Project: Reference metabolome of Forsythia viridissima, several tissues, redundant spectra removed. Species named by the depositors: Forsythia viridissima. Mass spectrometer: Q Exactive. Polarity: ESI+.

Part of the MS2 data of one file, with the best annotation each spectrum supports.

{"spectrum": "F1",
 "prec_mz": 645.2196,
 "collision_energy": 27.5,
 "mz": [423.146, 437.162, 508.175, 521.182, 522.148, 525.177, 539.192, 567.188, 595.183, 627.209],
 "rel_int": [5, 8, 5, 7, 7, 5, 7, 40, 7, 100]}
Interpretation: Unassigned.

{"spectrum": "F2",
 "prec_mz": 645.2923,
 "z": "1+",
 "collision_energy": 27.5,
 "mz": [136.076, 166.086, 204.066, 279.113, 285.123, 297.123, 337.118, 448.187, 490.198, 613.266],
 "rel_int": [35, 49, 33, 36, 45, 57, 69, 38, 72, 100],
 "ann": ["C8H10NO+", "C9H12NO2+", "C11H10NO3+", "C17H15N2O2+", "C16H17N2O3+", "C17H17N2O3+", "C19H17N2O4+", "C25H26N3O5+", "C27H28N3O6+", "C34H37N4O7+"]}
Interpretation: Ion C35H41N4O8+, likely [M+H]+ of C35H40N4O8; structure open. (p = 0.99).
Possible structures for C35H40N4O8 [M+H]+ (probability): 43% C=CC1=C(C)C(Cc2[nH]c(C3c4[nH]c(Cc5[nH]c(C=O)c(C)c5CCO)c(C)c4C(=O)C3C(=O)OC)c(CCC(=O)O)c2C)NC1=O; 57% not listed

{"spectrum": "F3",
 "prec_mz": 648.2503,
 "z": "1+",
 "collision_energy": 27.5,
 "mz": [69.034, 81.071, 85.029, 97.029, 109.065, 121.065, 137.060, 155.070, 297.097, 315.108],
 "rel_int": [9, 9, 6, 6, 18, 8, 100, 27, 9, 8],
 "ann": ["C4H5O+", "C6H9+", "C4H5O2+", "C5H5O2+", "C7H9O+", "C8H9O+", "C8H9O2+", "C8H11O3+", "C14H17O7+", "C14H19O8+"]}
Interpretation: Ion C28H42NO16+, likely [M+NH4]+ of C28H38O16; structure open. (p = 0.93)

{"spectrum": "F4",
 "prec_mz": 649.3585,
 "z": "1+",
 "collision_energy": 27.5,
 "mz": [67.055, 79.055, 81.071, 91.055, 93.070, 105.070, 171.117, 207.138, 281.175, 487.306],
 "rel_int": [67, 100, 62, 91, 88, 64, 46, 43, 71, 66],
 "ann": ["C5H7+", "C6H7+", "C6H9+", "C7H7+", "C7H9+", "C8H9+", "C13H15+", "C13H19O2+", "C16H25O4+", "C29H43O6+"]}
Interpretation: Ion formula C35H53O11+; adduct and structure open. (p = 0.94)

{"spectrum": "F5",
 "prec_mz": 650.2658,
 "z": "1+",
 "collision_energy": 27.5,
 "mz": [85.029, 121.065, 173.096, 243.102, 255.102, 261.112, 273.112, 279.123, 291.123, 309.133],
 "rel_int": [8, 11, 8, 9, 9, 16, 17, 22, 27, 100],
 "ann": ["C4H5O2+", "C8H9O+", "C12H13O+", "C15H15O3+", "C16H15O3+", "C15H17O4+", "C16H17O4+", "C15H19O5+", "C16H19O5+", "C16H21O6+"]}
Interpretation: Tentative composition C28H44NO16+. (p = 0.70)

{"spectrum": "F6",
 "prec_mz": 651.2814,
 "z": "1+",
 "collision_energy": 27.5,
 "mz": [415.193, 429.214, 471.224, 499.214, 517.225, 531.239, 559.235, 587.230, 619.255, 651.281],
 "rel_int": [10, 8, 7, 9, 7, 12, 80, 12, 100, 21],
 "ann": ["C28H23N4+", "C22H29N4O5+", "C24H31N4O6+", "", "", "", "C34H31N4O4+", "C35H31N4O5+", "C36H35N4O6+", "C37H39N4O7+ precursor"]}
Interpretation: Ion C37H39N4O7+, likely [M+H]+ of C37H38N4O7; structure open. (p = 0.96).
Possible structures for C37H38N4O7 [M+H]+ (probability): 13% Petasiphyll A, C=Cc1c(C)c2cc3nc(c4c5[nH]c(cc6nc(cc1[nH]2)C(C=O)=C6CC)c(C)c5C(=O)C4(OC)C(=O)OC)C(CCC(=O)OC)C3C; 5% C=Cc1c(C)c2cc3nc(c(C(=O)C(=O)OC)c4nc(cc5[nH]c(cc1[nH]2)c(C)c5CC)C(C)=C4C(=O)OC)C(CCC(=O)OC)=C3C (in silico); 82% not listed

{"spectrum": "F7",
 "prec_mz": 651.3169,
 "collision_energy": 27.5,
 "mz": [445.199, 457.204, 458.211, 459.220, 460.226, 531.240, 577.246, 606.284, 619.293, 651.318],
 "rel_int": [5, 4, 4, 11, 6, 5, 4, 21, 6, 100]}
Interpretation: Unknown.

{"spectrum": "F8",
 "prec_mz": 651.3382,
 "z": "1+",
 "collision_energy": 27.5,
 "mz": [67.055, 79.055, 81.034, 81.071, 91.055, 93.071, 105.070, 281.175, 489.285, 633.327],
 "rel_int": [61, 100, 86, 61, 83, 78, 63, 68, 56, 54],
 "ann": ["C5H7+", "C6H7+", "C5H5O+", "C6H9+", "C7H7+", "C7H9+", "C8H9+", "C16H25O4+", "C28H41O7+", "C34H49O11+"]}
Interpretation: Ion formula C34H51O12+; adduct and structure open. (p = 0.97)
